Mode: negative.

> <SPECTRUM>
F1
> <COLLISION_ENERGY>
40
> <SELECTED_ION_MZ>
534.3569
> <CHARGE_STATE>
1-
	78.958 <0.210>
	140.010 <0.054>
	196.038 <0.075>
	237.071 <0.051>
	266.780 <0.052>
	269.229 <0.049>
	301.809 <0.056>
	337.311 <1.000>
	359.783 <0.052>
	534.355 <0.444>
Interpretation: LPE 22:1, C27H54NO7P, [M-H]-; lysophosphatidylethanolamine by its class-specific fragments. Observed at 203 s.
Annotated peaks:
- 534.355 = C27H53NO7P- precursor
- 337.311 = C22H41O2-
- 196.038 = C5H11NO5P-
- 78.958 = O3P-

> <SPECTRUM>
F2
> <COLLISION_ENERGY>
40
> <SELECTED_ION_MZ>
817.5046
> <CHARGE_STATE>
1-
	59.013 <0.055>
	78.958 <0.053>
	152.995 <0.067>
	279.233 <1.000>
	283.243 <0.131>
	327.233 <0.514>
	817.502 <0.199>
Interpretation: PG 18:2_22:6, C46H75O10P, [M-H]-; phosphatidylglycerol (or its isomer BMP) by its class-specific fragments. Double-bond positions are not determined. Observed at 229 s.
Annotated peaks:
- 817.502 = C46H74O10P- precursor
- 327.233 = C22H31O2-
- 283.243 = C21H31-
- 279.233 = C18H31O2-
- 152.995 = C3H6O5P-
- 78.958 = O3P-
- 59.013 = C2H3O2-

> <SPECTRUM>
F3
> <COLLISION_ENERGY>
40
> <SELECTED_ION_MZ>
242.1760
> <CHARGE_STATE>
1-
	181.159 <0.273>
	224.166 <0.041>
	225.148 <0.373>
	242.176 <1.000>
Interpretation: Likely formula C13H25NO3 ([M-H]-, ion C13H24NO3-). Observed at 192 s.
Structure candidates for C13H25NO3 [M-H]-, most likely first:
- 0.17 13-amino-13-oxotridecanoic acid, NC(=O)CCCCCCCCCCCC(=O)O (in silico)
- 0.83 other
Annotated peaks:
- 242.176 = C13H24NO3- precursor
- 225.148 = C13H21O3-
- 224.166 = C13H22NO2-
- 181.159 = C12H21O-

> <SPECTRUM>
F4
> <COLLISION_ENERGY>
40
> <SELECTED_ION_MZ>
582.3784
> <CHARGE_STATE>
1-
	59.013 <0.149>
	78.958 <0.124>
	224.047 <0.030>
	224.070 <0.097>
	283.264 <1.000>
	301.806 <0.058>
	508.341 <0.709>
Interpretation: [M+CH3COO]- of LPC 18:0, C26H54NO7P; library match, given at the level the spectrum supports. The spectrum gives chain length, not branching or attachment site. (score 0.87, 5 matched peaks). Observed at 152 s.
Annotated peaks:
- 508.341 = C25H51NO7P-
- 283.264 = C18H35O2-
- 224.070 = C7H15NO5P-
- 78.958 = O3P-

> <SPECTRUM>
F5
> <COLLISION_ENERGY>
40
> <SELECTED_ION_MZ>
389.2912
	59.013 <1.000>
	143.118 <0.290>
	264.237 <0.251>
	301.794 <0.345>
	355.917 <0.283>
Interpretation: Unknown. Observed at 184 s.

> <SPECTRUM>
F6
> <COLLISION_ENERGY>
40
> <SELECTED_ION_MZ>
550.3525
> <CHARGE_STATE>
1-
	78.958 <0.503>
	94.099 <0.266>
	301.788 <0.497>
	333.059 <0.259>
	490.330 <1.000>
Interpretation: The ion is C27H53NO8P-. Observed at 122 s.
Annotated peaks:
- 490.330 = C25H49NO6P-
- 78.958 = O3P-

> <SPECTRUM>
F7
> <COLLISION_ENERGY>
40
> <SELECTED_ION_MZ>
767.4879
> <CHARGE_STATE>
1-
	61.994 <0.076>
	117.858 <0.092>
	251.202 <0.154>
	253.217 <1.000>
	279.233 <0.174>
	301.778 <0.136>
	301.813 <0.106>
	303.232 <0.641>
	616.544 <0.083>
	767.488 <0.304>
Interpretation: Likely formula C42H73O10P ([M-H]-, ion C42H72O10P-). Observed at 230 s.
Annotated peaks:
- 767.488 = C42H72O10P- precursor
- 303.232 = C20H31O2-
- 279.233 = C18H31O2-
- 253.217 = C16H29O2-
- 251.202 = C16H27O2-

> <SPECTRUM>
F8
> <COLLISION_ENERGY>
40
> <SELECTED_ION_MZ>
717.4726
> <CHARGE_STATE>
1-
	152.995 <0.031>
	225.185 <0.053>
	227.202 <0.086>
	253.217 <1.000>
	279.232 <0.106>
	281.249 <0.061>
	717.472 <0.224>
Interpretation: Lipid: PG 16:1_16:1 (C38H71O10P, [M-H]-). Observed at 226 s.
Annotated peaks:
- 717.472 = C38H70O10P- precursor
- 281.249 = C18H33O2-
- 279.232 = C18H31O2-
- 253.217 = C16H29O2-
- 227.202 = C14H27O2-
- 225.185 = C14H25O2-

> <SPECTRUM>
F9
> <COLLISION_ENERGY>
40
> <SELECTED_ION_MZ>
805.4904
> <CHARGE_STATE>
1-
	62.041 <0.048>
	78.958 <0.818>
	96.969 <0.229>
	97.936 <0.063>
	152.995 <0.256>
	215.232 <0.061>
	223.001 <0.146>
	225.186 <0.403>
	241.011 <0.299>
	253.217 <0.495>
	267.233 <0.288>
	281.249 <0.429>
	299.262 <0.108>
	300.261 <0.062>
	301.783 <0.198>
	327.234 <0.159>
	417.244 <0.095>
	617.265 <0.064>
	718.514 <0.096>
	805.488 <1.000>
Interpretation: Fragments are those of a phosphatidylinositol. Mass fits PI 32:2, C41H75O13P, as [M-H]-. Only the total of carbons and double bonds is known. Observed at 231 s.
Annotated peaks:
- 805.488 = C41H74O13P- precursor
- 417.244 = C28H33O3-
- 281.249 = C18H33O2-
- 267.233 = C17H31O2-
- 253.217 = C16H29O2-
- 241.011 = C6H10O8P-
- 225.186 = C14H25O2-
- 223.001 = C6H8O7P-
- 152.995 = C3H6O5P-
- 96.969 = H2O4P-

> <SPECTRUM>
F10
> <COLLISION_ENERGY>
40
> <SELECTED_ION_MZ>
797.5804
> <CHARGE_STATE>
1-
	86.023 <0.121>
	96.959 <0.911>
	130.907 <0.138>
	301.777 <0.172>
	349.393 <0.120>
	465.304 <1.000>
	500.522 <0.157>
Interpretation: Not annotated. Observed at 185 s.

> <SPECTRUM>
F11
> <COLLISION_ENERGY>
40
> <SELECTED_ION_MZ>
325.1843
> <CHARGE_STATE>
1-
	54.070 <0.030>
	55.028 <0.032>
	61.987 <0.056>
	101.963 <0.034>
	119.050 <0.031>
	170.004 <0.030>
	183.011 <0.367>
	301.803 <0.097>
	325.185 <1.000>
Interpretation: The ion is C18H29O3S-. Observed at 198 s.
Annotated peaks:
- 325.185 = C18H29O3S- precursor
- 183.011 = C8H7O3S-
- 119.050 = C8H7O-

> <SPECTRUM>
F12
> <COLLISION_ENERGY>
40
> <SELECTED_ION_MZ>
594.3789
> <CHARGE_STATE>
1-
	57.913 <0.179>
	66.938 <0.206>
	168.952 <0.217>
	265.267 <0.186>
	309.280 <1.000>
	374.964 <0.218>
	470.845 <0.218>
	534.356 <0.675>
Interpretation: Lipid: LPC 20:1 (C28H56NO7P, [M+HCOO]-). Observed at 159 s.
Annotated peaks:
- 534.356 = C27H53NO7P-
- 309.280 = C20H37O2-

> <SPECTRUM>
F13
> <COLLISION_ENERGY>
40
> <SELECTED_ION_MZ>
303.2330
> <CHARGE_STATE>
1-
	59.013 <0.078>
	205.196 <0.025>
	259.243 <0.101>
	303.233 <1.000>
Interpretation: Likely formula C20H32O2 ([M-H]-, ion C20H31O2-). Likely class: Fatty Acyls. Observed at 135 s.
Annotated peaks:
- 303.233 = C20H31O2- precursor
- 259.243 = C19H31-
- 205.196 = C15H25-

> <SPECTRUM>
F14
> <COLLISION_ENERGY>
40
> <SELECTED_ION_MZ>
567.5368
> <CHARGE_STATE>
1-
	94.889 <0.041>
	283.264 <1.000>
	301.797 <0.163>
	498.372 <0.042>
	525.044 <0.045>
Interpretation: The ion is C36H71O4-. Observed at 209 s.
Annotated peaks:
- 283.264 = C18H35O2-

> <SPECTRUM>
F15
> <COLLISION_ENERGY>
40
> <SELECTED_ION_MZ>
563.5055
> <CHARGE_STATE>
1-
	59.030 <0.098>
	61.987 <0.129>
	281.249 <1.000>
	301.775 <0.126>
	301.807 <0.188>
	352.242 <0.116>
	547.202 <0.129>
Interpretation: The ion is C36H67O4-. Likely class: Fatty Acyls. Observed at 180 s.
Annotated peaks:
- 281.249 = C18H33O2-

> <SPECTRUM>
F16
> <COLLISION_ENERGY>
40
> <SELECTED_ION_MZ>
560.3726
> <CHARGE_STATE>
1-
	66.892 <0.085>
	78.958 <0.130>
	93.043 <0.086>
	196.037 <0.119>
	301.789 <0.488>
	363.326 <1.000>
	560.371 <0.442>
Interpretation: LPE 24:2, C29H56NO7P, [M-H]-; lysophosphatidylethanolamine by its class-specific fragments. Observed at 207 s.
Annotated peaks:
- 560.371 = C29H55NO7P- precursor
- 363.326 = C24H43O2-
- 196.037 = C5H11NO5P-
- 78.958 = O3P-

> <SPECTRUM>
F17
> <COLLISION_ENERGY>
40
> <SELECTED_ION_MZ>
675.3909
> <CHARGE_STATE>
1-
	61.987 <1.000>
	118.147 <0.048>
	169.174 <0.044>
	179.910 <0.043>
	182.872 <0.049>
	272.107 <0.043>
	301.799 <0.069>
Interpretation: No confident match or formula. Observed at 212 s.

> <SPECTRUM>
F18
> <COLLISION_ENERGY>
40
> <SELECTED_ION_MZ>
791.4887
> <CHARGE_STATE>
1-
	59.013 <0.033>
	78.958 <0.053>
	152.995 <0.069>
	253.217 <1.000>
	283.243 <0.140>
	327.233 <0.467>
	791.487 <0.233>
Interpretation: Head-group and chain ions give phosphatidylglycerol (or its isomer BMP): PG 16:1_22:6, C44H73O10P, [M-H]-. Observed at 224 s.
Annotated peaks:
- 791.487 = C44H72O10P- precursor
- 327.233 = C22H31O2-
- 283.243 = C21H31-
- 253.217 = C16H29O2-
- 152.995 = C3H6O5P-

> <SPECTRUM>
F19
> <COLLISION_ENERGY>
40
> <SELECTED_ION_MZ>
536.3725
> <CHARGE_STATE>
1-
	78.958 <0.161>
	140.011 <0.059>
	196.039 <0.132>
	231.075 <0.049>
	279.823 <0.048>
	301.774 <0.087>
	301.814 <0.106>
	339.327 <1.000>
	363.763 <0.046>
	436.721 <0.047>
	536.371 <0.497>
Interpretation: Level 3: LPE 22:0 | C27H56NO7P | [M-H]-. The spectrum gives chain length, not branching or attachment site. Observed at 228 s.
Annotated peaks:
- 536.371 = C27H55NO7P- precursor
- 339.327 = C22H43O2-
- 196.039 = C5H11NO5P-
- 140.011 = C2H7NO4P-
- 78.958 = O3P-

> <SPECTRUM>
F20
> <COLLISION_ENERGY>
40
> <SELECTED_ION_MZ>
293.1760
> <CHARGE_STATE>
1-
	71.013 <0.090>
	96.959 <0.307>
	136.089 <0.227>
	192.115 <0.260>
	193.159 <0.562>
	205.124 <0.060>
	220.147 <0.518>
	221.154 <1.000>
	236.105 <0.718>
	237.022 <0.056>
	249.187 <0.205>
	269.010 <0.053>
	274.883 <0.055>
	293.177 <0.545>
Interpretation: Unassigned. Observed at 194 s.

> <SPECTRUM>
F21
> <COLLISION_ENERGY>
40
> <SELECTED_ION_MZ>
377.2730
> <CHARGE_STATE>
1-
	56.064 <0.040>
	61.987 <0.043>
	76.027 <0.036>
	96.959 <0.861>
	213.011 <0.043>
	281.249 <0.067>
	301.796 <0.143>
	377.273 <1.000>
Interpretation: Unassigned. Observed at 185 s.

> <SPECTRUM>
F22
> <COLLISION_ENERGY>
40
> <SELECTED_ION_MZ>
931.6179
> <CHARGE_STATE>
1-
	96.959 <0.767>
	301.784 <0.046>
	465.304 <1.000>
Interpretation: The ion is C54H91O8S2-. Likely class: Steroids and steroid derivatives. This ion alone may not settle the call. Observed at 186 s.
Annotated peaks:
- 465.304 = C27H45O4S-

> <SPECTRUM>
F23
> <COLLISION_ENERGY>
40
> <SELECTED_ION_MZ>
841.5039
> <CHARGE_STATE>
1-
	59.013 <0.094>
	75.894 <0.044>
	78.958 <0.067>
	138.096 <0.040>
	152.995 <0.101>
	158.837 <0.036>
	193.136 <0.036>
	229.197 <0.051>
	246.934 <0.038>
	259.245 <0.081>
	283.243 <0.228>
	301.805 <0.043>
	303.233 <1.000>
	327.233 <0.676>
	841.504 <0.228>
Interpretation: Level 3: PG 20:4_22:6 | C48H75O10P | [M-H]-. Double-bond positions are not determined. Observed at 227 s.
Annotated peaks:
- 841.504 = C48H74O10P- precursor
- 327.233 = C22H31O2-
- 303.233 = C20H31O2-
- 283.243 = C21H31-
- 229.197 = C17H25-
- 152.995 = C3H6O5P-
- 78.958 = O3P-
- 59.013 = C2H3O2-

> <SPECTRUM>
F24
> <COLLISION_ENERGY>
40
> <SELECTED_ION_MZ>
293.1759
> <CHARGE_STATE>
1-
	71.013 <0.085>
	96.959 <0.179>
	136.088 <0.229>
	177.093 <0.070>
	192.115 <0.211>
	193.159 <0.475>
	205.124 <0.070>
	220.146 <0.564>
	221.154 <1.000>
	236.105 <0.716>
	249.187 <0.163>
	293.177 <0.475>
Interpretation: Precursor ion composition C17H25O4-; no structure assigned. Observed at 221 s.
Annotated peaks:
- 293.177 = C17H25O4- precursor
- 236.105 = C13H16O4-•
- 221.154 = C14H21O2-
- 220.146 = C14H20O2-•
- 205.124 = C13H17O2-
- 193.159 = C13H21O-
- 192.115 = C12H16O2-•
- 177.093 = C11H13O2-
- 71.013 = C3H3O2-

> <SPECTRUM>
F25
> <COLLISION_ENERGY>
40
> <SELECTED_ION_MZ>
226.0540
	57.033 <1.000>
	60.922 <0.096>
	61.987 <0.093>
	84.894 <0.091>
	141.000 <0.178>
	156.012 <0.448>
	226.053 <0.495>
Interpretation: No confident match or formula. Observed at 154 s.

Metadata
Source: Homo sapiens
Instrument: Thermo Q Exactive HF hybrid Orbitrap
Sample: strain: A549; material: A549 cells; treatment: mock infection (DMEM only); time: 4 days
Study: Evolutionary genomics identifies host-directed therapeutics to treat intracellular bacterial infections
